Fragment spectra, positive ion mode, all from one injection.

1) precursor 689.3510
≤ 25 %: [74.0603 [C3H8NO+] 120.0811 [C8H10N+] 126.0553 [C6H8NO2+] 171.1130 [C8H15N2O2+] 216.1427 249.1236 [C13H17N2O3+] 313.1953]
> 25 %: [70.0654 [C4H8N+] 215.1393 [C10H19N2O3+] 312.1920 [C15H26N3O4+]]
Ion formula C33H49N6O10+; adduct and structure open. (p = 0.99). Elutes at 2.8 min.

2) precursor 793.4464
≤ 25 %: [86.0965 [C5H12N+] 91.8904 120.0810 [C8H10N+] 201.1241 [C9H17N2O3+] 209.0924 [C10H13N2O3+] 244.1296 [C10H18N3O4+]]
> 25 %: [84.0809 [C5H10N+] 129.1025 [C6H13N2O+] 173.1289 [C8H17N2O2+] 226.1187 [C10H16N3O3+]]
Ion formula C37H61N8O11+; adduct and structure open. (p = 0.97). Elutes at 2.8 min.

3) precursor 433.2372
≤ 25 %: [60.0812 [C3H10N+] 84.0809 [C5H10N+] 129.1025 [C6H13N2O+] 130.0866 [C6H12NO2+] 144.1022 [C7H14NO2+] 151.1120 [C10H15O+]]
> 25 %: [85.0285 [C4H5O2+] 86.0965 [C5H12N+] 253.1436 [C14H21O4+] 433.2369 [C20H37N2O6S+ (precursor)]]
C20H37N2O6S+; most likely C20H36N2O6S as [M+H]+. No structure assigned. (p = 0.90). Elutes at 2.8 min.
Possible structures for C20H36N2O6S [M+H]+ (probability): CCCCCC=CC(CC(=O)OC(CC(=O)[O-])C[N+](C)(C)C)SCC(N)C(=O)O (in silico) 14% | CCCCCC=CC(CC(=O)OC(CCC(=O)[O-])[N+](C)(C)C)SCC(N)C(=O)O (in silico) 3% | something else 83%

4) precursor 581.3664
≤ 25 %: [72.0811 [C4H10N+] 86.0966 [C5H12N+] 141.1025 [C7H13N2O+] 157.1337 [C8H17N2O+] 230.1582 282.1819 [C14H24N3O3+] 397.2455 [C19H33N4O5+]]
> 25 %: [70.0655 [C4H8N+] 169.0974 [C8H13N2O2+] 229.1549 [C11H21N2O3+]]
C28H49N6O7+; most likely C28H48N6O7 as [M+H]+. No structure assigned. (p = 0.98). Elutes at 2.8 min.

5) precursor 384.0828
≤ 25 %: [138.0554 170.0812 201.0478]
> 25 %: [92.0496 [C6H6N+] 122.0603 [C7H8NO+] 140.0710 152.0709 [C8H10NO2+] 184.0431 263.1279 384.0827 [C16H16F2N3O4S+ (precursor)]]
C16H16F2N3O4S+; most likely C16H15F2N3O4S as [M+H]+. No structure assigned. (p = 0.91). Elutes at 2.9 min.
Possible structures for C16H15F2N3O4S [M+H]+ (probability): COc1ccnc(CSn2cnc3c2CCC2=C3OC(F)(F)O2)c1OC 16% | COc1ccnc(CSc2nc3cc(OC(F)F)c(O)cc3[nH]2)c1OC (in silico) 9% | Pantoprazole, COc1ccnc(CS(=O)c2nc3cc(OC(F)F)ccc3[nH]2)c1OC 4% | something else 71%

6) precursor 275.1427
≤ 25 %: [58.0657 [C3H8N+] 86.0965 [C5H12N+] 132.1023 [C6H14NO2+] 172.1331 [C9H18NO2+] 229.1366 [C11H21N2OS+ loss of CH2O2] 258.1161 [C12H20NO3S+ loss of NH3]]
> 25 %: [99.0264 [C5H7S+] 116.0531 [C5H10NS+] 172.0793 [C8H14NOS+] 275.1426 [C12H23N2O3S+ (precursor)]]
C12H23N2O3S+; most likely C12H22N2O3S as [M+H]+. No structure assigned. (p = 0.99). Elutes at 3.0 min.

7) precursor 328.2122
≤ 25 %: [57.0340 [C3H5O+] 60.0812 [C3H10N+] 67.0546 [C5H7+] 79.0544 [C6H7+] 81.0700 [C6H9+] 97.1013 [C7H13+]]
> 25 %: [85.0286 [C4H5O2+] 107.0857 [C8H11+] 125.0964 [C8H13O+] 328.2120 [C17H30NO5+ (precursor)]]
CAR 10:2;O, C17H29NO5, [M+H]+; acylcarnitine by its class-specific fragments. Elutes at 3.0 min.

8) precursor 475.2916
≤ 25 %: [71.0688 72.0811 [C4H10N+] 86.0965 [C5H12N+] 219.1494 [C13H19N2O+] 230.1584 247.1444 [C14H19N2O2+] 299.1401]
> 25 %: [70.0655 [C4H8N+] 120.0810 [C8H10N+] 229.1548 [C11H21N2O3+]]
C25H39N4O5+; most likely C25H38N4O5 as [M+H]+. No structure assigned. (p = 0.99). Elutes at 3.1 min.
Possible structures for C25H38N4O5 [M+H]+ (probability): CCC(C)C(NC(=O)C1CCCN1C(=O)C(Cc1ccccc1)NC(=O)C(N)C(C)C)C(=O)O (in silico) 8% | CC(C)CC(NC(=O)C1CCCN1C(=O)C(Cc1ccccc1)NC(=O)C(N)C(C)C)C(=O)O (in silico) 7% | something else 85%

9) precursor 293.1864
≤ 25 %: [86.0966 [C5H12N+] 90.9767 121.0845 147.1211 158.9642 233.1649 293.1859 [C16H25N2O3+ (precursor)]]
> 25 %: [120.0811 [C8H10N+] 146.1180 [C7H16NO2+]]
C16H25N2O3+; most likely C16H24N2O3 as [M+H]+. No structure assigned. (p = 0.99). Elutes at 3.1 min.
Possible structures for C16H24N2O3 [M+H]+ (probability): COC(=O)C(CC(C)C)NC(=O)C(N)Cc1ccccc1 35% | something else 65%

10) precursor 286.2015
≤ 25 %: [60.0813 [C3H10N+] 86.0319 86.0965 [C5H12N+] 121.0523 125.0965 [C8H13O+] 139.0633 [C7H9NO2+•] 227.1281 [C12H19O4+ loss of C3H9N]]
> 25 %: [85.0286 [C4H5O2+] 170.0274 286.2014 [C15H28NO4+ (precursor)]]
acylcarnitine; CAR 8:1; C15H27NO4; [M+H]+. Elutes at 3.1 min.

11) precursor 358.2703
≤ 25 %: [72.0812 [C4H10N+] 132.1023 [C6H14NO2+] 147.0807 [C10H11O+] 189.0915 [C12H13O2+] 227.1757 [C12H23N2O2+]]
> 25 %: [86.0966 [C5H12N+] 185.1653 [C10H21N2O+] 199.1810 [C11H23N2O+] 203.1435 271.1224]
C18H36N3O4+; most likely C18H35N3O4 as [M+H]+. No structure assigned. Class: Polypeptides. (p = 0.99). Elutes at 3.2 min.

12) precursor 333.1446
≤ 25 %: [227.0818 [C13H11N2O2+] 227.1181 [C14H15N2O+] 240.0896 241.0974 [C14H13N2O2+ loss of C3H8O3] 256.1165 257.1293 283.1080 [C16H15N2O3+ loss of CH6O2] 302.1218]
> 25 %: [255.1130 [C15H15N2O2+ loss of C2H6O3] 301.1185 [C16H17N2O4+ loss of CH4O]]
C17H21N2O5+; most likely C17H20N2O5 as [M+H]+. No structure assigned. (p = 0.94). Elutes at 3.2 min.

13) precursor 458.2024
≤ 25 %: [86.0965 141.0185 [C6H5O4+] 152.0788 175.0756 [C11H11O2+] 229.1227 248.1360 266.1473]
> 25 %: [151.0756 [C9H11O2+] 247.1330 [C15H19O3+] 265.1435 [C15H21O4+]]
C21H32NO10+; most likely C21H28O10 as [M+NH4]+. No structure assigned. (p = 0.98). Elutes at 3.2 min.
Possible structures for C21H28O10 [M+NH4]+ (probability): gamma-CEHC glucuronide, Cc1c(OC2OC(C(=O)O)C(O)C(O)C2O)cc2c(c1C)OC(C)(CCC(=O)O)CC2 45% | something else 55%

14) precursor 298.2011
≤ 25 %: [60.0812 [C3H10N+] 87.0442 [C4H7O2+] 91.8916 109.1014 [C8H13+] 133.0863 239.1279 [C13H19O4+ loss of C3H9N] 283.1756]
> 25 %: [85.0286 [C4H5O2+] 89.0597 298.2017 [C16H28NO4+ (precursor)]]
Lipid: CAR 9:2 (C16H27NO4, [M+H]+). Double-bond position and branching are not determined. Elutes at 3.2 min.

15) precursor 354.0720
≤ 25 %: [108.0445 [C6H6NO+] 139.0586 156.0657 185.0526 [C8H7F2N2O+ (*c1nc2ccc(OC(F)F)cc2[nH]1)] 321.0922]
> 25 %: [110.0603 [C6H8NO+] 126.0553 [C6H8NO2+ (*c1[nH]ccc(=O)c1OC)] 138.0554 170.0273 [C7H8NO2S+ (*SCc1[nH]ccc(=O)c1OC)] 354.0721 [C15H14F2N3O3S+ (precursor)]]
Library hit: 4'-O-Demethyl pantoprazole sulfide; C15H13F2N3O3S; [M+H]+; COc1c(CSc2nc3ccc(OC(F)F)cc3[nH]2)[nH]ccc1=O. Elutes at 3.3 min.

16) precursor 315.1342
≤ 25 %: [210.0917 [C14H12NO+] 253.1340 [C16H17N2O+ loss of CH2O3] 270.1128 [C16H16NO3+ loss of CH3NO] 272.1155 [C15H16N2O3+•] 315.1342 [C17H19N2O4+ (precursor)]]
> 25 %: [227.1181 [C14H15N2O+ loss of C3H4O3] 255.1129 [C15H15N2O2+ loss of C2H4O2] 269.1286 [C16H17N2O2+ loss of CH2O2] 287.1392 [C16H19N2O3+ loss of CO] 297.1236 [C17H17N2O3+ loss of H2O]]
C17H19N2O4+; most likely C17H18N2O4 as [M+H]+. No structure assigned. (p = 0.96). Elutes at 3.3 min.
Possible structures for C17H18N2O4 [M+H]+ (probability): C=CC1=C(C)C(=O)NC1=Cc1[nH]c(C=O)c(CCC(=O)O)c1C 18% | C=CC1=C(C)C(=Cc2[nH]c(C=O)c(CCC(=O)O)c2C)NC1=O 9% | something else 73%

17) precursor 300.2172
≤ 25 %: [60.0813 [C3H10N+] 69.0703 [C5H9+] 89.0598 111.1171 [C8H15+] 133.0863 139.1120 [C9H15O+] 241.1437 [C13H21O4+ loss of C3H9N] 283.1752]
> 25 %: [85.0286 [C4H5O2+] 300.2173 [C16H30NO4+ (precursor)]]
Lipid: CAR 9:1 (C16H29NO4, [M+H]+). Elutes at 3.4 min.

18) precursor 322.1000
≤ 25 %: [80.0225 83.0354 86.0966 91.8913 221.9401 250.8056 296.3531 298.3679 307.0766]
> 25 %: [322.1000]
Unassigned. Elutes at 3.4 min.

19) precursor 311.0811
≤ 25 %: [85.0285 92.0495 [C6H6N+] 155.0692 157.0802 218.0232 [C6H8N3O4S+ loss of C6H7N] 245.1035 [C12H13N4O2+ loss of H2O2S]]
> 25 %: [108.0445 [C6H6NO+] 156.0116 [C6H6NO2S+] 156.0770 [C6H10N3O2+] 311.0811 [C12H15N4O4S+ (precursor)]]
Neutral formula C12H14N4O4S ([M+H]+); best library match Sulfadimethoxine, SMILES COc1cc(NS(=O)(=O)c2ccc(N)cc2)nc(OC)n1. The spectrum does not separate it from Sulfadoxine (COc1ncnc(NS(=O)(=O)c2ccc(N)cc2)c1OC). Elutes at 3.4 min.

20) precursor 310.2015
≤ 25 %: [60.0812 [C3H10N+] 86.0319 93.0700 [C7H9+] 121.1014 [C9H13+] 149.0963 [C10H13O+] 156.0116 156.0769 251.1277]
> 25 %: [85.0285 [C4H5O2+] 310.2014 [C17H28NO4+ (precursor)]]
Level 3: CAR 10:3 | C17H27NO4 | [M+H]+. Elutes at 3.5 min.

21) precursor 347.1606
≤ 25 %: [115.0392 [C5H7O3+] 174.0917 [C11H12NO+] 191.0819 [C10H11N2O2+] 231.1131 [C13H15N2O2+] 256.1167 268.0843 [C15H12N2O3+•] 284.1116]
> 25 %: [255.1130 [C15H15N2O2+ loss of C3H8O3] 283.1078 [C16H15N2O3+ loss of C2H8O2] 315.1343 [C17H19N2O4+ loss of CH4O]]
C18H23N2O5+; most likely C18H22N2O5 as [M+H]+. No structure assigned. (p = 0.85). Elutes at 3.6 min.

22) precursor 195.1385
≤ 25 %: [119.0858 [C9H11+ loss of C3H8O2] 125.9644 133.0863 172.9779 195.1384 [C12H19O2+ (precursor)]]
> 25 %: [89.0598 109.9589 121.1016 [C9H13+ loss of C3H6O2] 137.0965 [C9H13O+ loss of C3H6O] 153.9488]
C12H19O2+; most likely C12H18O2 as [M+H]+. No structure assigned. (p = 0.90). Elutes at 3.6 min.

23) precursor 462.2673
≤ 25 %: [145.1014 [C11H13+] 159.1170 [C12H15+] 161.1326 [C12H17+] 208.0645 [C7H14NO4S+] 209.1329 [C16H17+] 319.2422 [C24H31+] 462.2675 [C26H40NO4S+ (precursor)]]
> 25 %: [81.0701 [C6H9+] 126.0223 [C2H8NO3S+] 199.1492 [C15H19+]]
Level 3: related to the [M+H-2H2O]+ ion of (((7a,12b)-7,12-dihydroxy-24-oxocholan-24-yl)amino)ethanesulfonic acid, CC(CCC(=O)NCCS(=O)(=O)O)C1CCC2C3C(O)CC4CCCCC4(C)C3CC(O)C12C, with -H2 (-2.0157 Da). That gives C26H40NO4S+. The link is tentative. Elutes at 3.6 min.

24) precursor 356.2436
≤ 25 %: [60.0812 [C3H10N+] 67.0546 [C5H7+] 85.0286 [C4H5O2+] 93.0700 [C7H9+] 107.0856 [C8H11+]]
> 25 %: [90.9767 135.1171 [C10H15+] 153.1277 [C10H17O+] 220.9346 356.2435 [C19H34NO5+ (precursor)]]
acylcarnitine; CAR 12:2;O; C19H33NO5; [M+H]+. Only the carbons, unsaturation and extra oxygens of the chain are known. Elutes at 3.6 min.

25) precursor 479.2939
≤ 25 %: [74.0604 [C3H8NO+] 81.0701 [C6H9+] 159.1174 [C12H15+] 199.1484 [C15H19+] 208.0646 [C7H14NO4S+] 213.1644 [C16H21+] 319.2425 462.2676 [C26H40NO4S+ loss of NH3]]
> 25 %: [126.0222 [C2H8NO3S+] 337.2529]
Formula only (level 4): ion C26H43N2O4S+; adduct uncertain. Elutes at 3.7 min.

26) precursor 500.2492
≤ 25 %: [91.8900 91.8923 141.0186 [C6H5O4+] 162.1127 [C7H16NO3+] 175.0758 [C11H11O2+] 290.1833 307.1902 [C18H27O4+]]
> 25 %: [151.0757 [C9H11O2+] 191.1072 [C12H15O2+] 289.1794 [C18H25O3+]]
Ion formula C24H38NO10+; adduct and structure open. (p = 0.99). Elutes at 3.8 min.

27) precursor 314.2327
≤ 25 %: [60.0812 [C3H10N+] 86.0319 90.9768 243.1128 254.1470 255.1592 [C14H23O4+ loss of C3H9N] 269.1286 297.1234]
> 25 %: [85.0285 [C4H5O2+] 314.2331 [C17H32NO4+ (precursor)]]
CAR 10:1, C17H31NO4, [M+H]+; acylcarnitine by its class-specific fragments. Double-bond position and branching are not determined. Elutes at 3.8 min.

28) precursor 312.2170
≤ 25 %: [60.0812 [C3H10N+] 81.0701 [C6H9+] 86.0319 123.1170 [C9H15+] 151.1119 [C10H15O+] 169.1225 [C10H17O2+] 254.1469]
> 25 %: [85.0285 [C4H5O2+] 253.1435 [C14H21O4+ loss of C3H9N] 312.2170 [C17H30NO4+ (precursor)]]
Fragments are those of a acylcarnitine. Mass fits CAR 10:2, C17H29NO4, as [M+H]+. Double-bond position and branching are not determined. Elutes at 3.8 min.

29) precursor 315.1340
≤ 25 %: [85.0649 [C5H9O+] 161.0710 [C9H9N2O+] 204.1022 [C12H14NO2+] 227.1180 [C14H15N2O+ loss of C3H4O3] 246.1126 [C14H16NO3+ loss of C3H3NO] 269.1285 [C16H17N2O2+ loss of CH2O2]]
> 25 %: [243.1129 [C14H15N2O2+ loss of C3H4O2] 287.1391 [C16H19N2O3+ loss of CO] 297.1234 [C17H17N2O3+ loss of H2O] 315.1340 [C17H19N2O4+ (precursor)]]
C17H19N2O4+; most likely C17H18N2O4 as [M+H]+. No structure assigned. (p = 0.85). Elutes at 3.8 min.

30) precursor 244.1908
≤ 25 %: [81.0701 [C6H9+] 83.0858 [C6H11+] 91.8913 95.0857 [C7H11+] 121.1015 [C9H13+] 163.1482 [C12H19+ loss of CH7NO3] 208.1696 [C13H22NO+ loss of 2 H2O] 227.1835]
> 25 %: [180.1750 [C12H22N+ loss of CH2O2 + H2O] 226.1803 [C13H24NO2+ loss of H2O]]
C13H26NO3+; most likely C13H25NO3 as [M+H]+. No structure assigned. Class: Fatty Acyls. (p = 0.94). Elutes at 3.9 min.
Possible structures for C13H25NO3 [M+H]+ (probability): 13-amino-13-oxotridecanoic acid, NC(=O)CCCCCCCCCCCC(=O)O (in silico) 21% | something else 79%

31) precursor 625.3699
≤ 25 %: [58.0418 76.0396 [C2H6NO2+] 177.1125 [C8H17O4+]]
> 25 %: [73.0287 [C3H5O2+] 80.0546 87.0442 [C4H7O2+] 89.0598 [C4H9O2+] 102.0676 133.0864 [C6H13O3+] 414.3010 [C26H40NO3+]]
Ion formula C32H53N2O10+; adduct and structure open. This ion alone may not settle the call. (p = 0.93). Elutes at 3.9 min.

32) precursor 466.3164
> 25 %: [76.0395 [C2H6NO2+] 158.0813 [C7H12NO3+ (*C(C)CCC(O)=NCC(=O)O)] 199.1486 [C15H19+] 209.1329 [C16H17+] 213.1641 [C16H21+] 227.1430 [C16H19O+] 319.2422 [C24H31+] 337.2527 [C24H33O+] 412.2847 [C26H38NO3+ loss of 3 H2O] 413.2878]
Neutral formula C26H43NO6 ([M+H]+); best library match glycocholic acid, SMILES CC(CCC(O)=NCC(=O)O)C1CCC2C3C(O)CC4CC(O)CCC4(C)C3CC(O)C12C. Elutes at 3.9 min.

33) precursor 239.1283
≤ 25 %: [73.0287 [C3H5O2+] 123.0807 [C8H11O+] 133.0863 [C6H13O3+] 146.0604 147.0683 164.0789]
> 25 %: [59.0496 [C3H7O+] 89.0598 [C4H9O2+] 105.0337 [C7H5O+] 163.0754 [C10H11O2+ loss of C3H8O2]]
C13H19O4+; most likely C13H18O4 as [M+H]+. No structure assigned. (p = 0.93). Elutes at 3.9 min.
Possible structures for C13H18O4 [M+H]+ (probability): 2-[2-(2-methoxyethoxy)ethoxy]-1-phenylethanone, COCCOCCOCC(=O)c1ccccc1 14% | 1-(2-hydroxypropoxy)propan-2-yl benzoate, CC(O)COCC(C)OC(=O)c1ccccc1 9% | something else 77%

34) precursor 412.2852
> 25 %: [76.0396 [C2H6NO2+] 107.0857 [C8H11+] 158.0813 [C7H12NO3+] 201.1644 [C15H21+] 209.1329 [C16H17+] 213.1642 [C16H21+] 227.1432 [C16H19O+] 319.2422 [C24H31+ loss of C2H7NO3] 337.2529 [C24H33O+ loss of C2H5NO2] 412.2849 [C26H38NO3+ (precursor)]]
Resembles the [M+H-2H2O]+ spectrum of Glycoursodeoxycholic acid (CC(CCC(=O)NCC(=O)O)C1CCC2C3C(O)CC4CC(O)CCC4(C)C3CCC12C, m/z 414.3003); the precursor differs by -H2. That gives C26H38NO3+. The scaffold is a hypothesis. Possibly an in-source product of scan 32. Elutes at 3.9 min.

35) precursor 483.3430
≤ 25 %: [76.0396 [C2H6NO2+] 158.0813 [C7H12NO3+ (*C(C)CCC(O)=NCC(=O)O)] 209.1329 [C16H17+] 227.1431 [C16H19O+] 338.2561]
> 25 %: [319.2422 [C24H31+] 337.2528 [C24H33O+] 412.2848 [C26H38NO3+ loss of H9NO3] 413.2881 430.2954 [C26H40NO4+ loss of 2 H2O + NH3]]
C26H43NO6, seen as [M+NH4]+. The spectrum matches glycocholic acid, CC(CCC(O)=NCC(=O)O)C1CCC2C3C(O)CC4CC(O)CCC4(C)C3CC(O)C12C (MSI level 2). A positional isomer or stereoisomer could give the same spectrum. Elutes at 3.9 min.

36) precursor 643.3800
≤ 25 %: [76.0395 [C2H6NO2+] 158.0814 [C7H12NO3+] 175.1483 [C13H19+] 201.1644 [C15H21+] 215.1796 [C16H23+] 321.2578 [C24H33+] 339.2684 [C24H35O+] 415.3038 432.3112 [C26H42NO4+]]
> 25 %: [414.3004 [C26H40NO3+]]
C32H55N2O11+; most likely C32H51NO11 as [M+NH4]+. No structure assigned. (p = 0.94). Elutes at 3.9 min.
Possible structures for C32H51NO11 [M+NH4]+ (probability): Glycochenodeoxycholic acid 3-glucuronide, CC(CCC(=O)NCC(=O)O)C1CCC2C3C(O)CC4CC(OC5OC(C(=O)O)C(O)C(O)C5O)CCC4(C)C3CCC12C 30% | something else 70%

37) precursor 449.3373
≤ 25 %: [149.1328 [C11H17+] 158.0814 [C7H12NO3+] 161.1324 [C12H17+] 175.1482 [C13H19+] 201.1644 [C15H21+] 321.2581 [C24H33+] 339.2682 [C24H35O+] 415.3038]
> 25 %: [76.0396 [C2H6NO2+] 414.3005 [C26H40NO3+ loss of H2O + NH3]]
Ion formula probably C26H45N2O4+. (p = 0.54). Elutes at 3.9 min.
Possible structures for C26H41NO4 [M+NH4]+ (probability): CC(CCC(=O)NCC(=O)O)C1CCC2C3CC=C4CC(O)CCC4(C)C3CCC12C 12% | something else 88%

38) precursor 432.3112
≤ 25 %: [149.1328 [C11H17+]]
> 25 %: [76.0396 [C2H6NO2+] 158.0813 [C7H12NO3+] 175.1484 [C13H19+] 201.1646 [C15H21+] 215.1798 [C16H23+] 321.2582 [C24H33+] 339.2684 [C24H35O+ loss of C2H7NO3] 414.3008 [C26H40NO3+ loss of H2O] 415.3039]
Ion formula C26H42NO4+; adduct and structure open. (p = 1.00). Elutes at 3.9 min.

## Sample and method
Source: Homo sapiens
MS platform: Q Exactive
Study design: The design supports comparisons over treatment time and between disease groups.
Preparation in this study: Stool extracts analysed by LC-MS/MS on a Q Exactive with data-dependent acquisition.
Time: week 1
Clinical group: Crohn's disease
Material: feces
Study: Untargeted Metabolomics Samples UCSD
